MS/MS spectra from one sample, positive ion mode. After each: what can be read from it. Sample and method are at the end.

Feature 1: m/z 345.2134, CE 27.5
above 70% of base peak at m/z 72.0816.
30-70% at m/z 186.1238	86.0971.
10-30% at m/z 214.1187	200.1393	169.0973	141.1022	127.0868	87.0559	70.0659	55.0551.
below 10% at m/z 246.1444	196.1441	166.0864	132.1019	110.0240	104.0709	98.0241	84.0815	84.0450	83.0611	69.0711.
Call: C15H29N4O5+; most likely C15H28N4O5 as [M+H]+. No structure assigned.
Fragment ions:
  55.0551: C4H7+
  70.0659: C4H8N+
  72.0816: C4H10N+
  83.0611: C4H7N2+
  84.0450: C4H6NO+
  84.0815: C5H10N+
  86.0971: C5H12N+
  87.0559: C3H7N2O+
  98.0241: C4H4NO2+
  104.0709: C4H10NO2+
  110.0240: C5H4NO2+
  127.0868: C6H11N2O+
  132.1019: C6H14NO2+
  141.1022: C7H13N2O+
  166.0864: C9H12NO2+
  169.0973: C8H13N2O2+
  186.1238: C8H16N3O2+
  196.1441: C10H18N3O+
  200.1393: C9H18N3O2+
  214.1187: C9H16N3O3+
  246.1444: C10H20N3O4+ loss of C5H9NO
Possible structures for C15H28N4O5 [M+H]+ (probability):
  Asn-Val-Ile, CCC(C)C(NC(=O)C(NC(=O)C(N)CC(N)=O)C(C)C)C(=O)O, p=0.11
  Asn-Val-Leu, CC(C)CC(NC(=O)C(NC(=O)C(N)CC(N)=O)C(C)C)C(=O)O, p=0.05
  other, p=0.84

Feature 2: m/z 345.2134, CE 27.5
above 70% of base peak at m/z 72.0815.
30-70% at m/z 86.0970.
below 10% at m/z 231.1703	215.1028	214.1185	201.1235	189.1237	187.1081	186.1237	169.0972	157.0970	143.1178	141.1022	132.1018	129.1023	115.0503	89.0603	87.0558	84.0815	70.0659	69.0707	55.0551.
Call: C15H29N4O5+; most likely C15H28N4O5 as [M+H]+. No structure assigned. Class: Polypeptides.
Fragment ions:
  55.0551: C4H7+
  70.0659: C4H8N+
  72.0815: C4H10N+
  86.0970: C5H12N+
  87.0558: C3H7N2O+
  129.1023: C6H13N2O+
  186.1237: C8H16N3O2+
  201.1235: C9H17N2O3+
  214.1185: C9H16N3O3+
Possible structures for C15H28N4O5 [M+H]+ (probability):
  Val-Asn-Ile, CCC(C)C(NC(=O)C(CC(N)=O)NC(=O)C(N)C(C)C)C(=O)O, p=0.17
  Val-Asn-Leu, CC(C)CC(NC(=O)C(CC(N)=O)NC(=O)C(N)C(C)C)C(=O)O, p=0.14
  other, p=0.69

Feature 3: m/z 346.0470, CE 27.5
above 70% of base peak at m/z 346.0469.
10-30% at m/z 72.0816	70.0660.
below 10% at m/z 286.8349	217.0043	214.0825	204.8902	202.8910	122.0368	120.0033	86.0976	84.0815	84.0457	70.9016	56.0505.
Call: Unassigned.
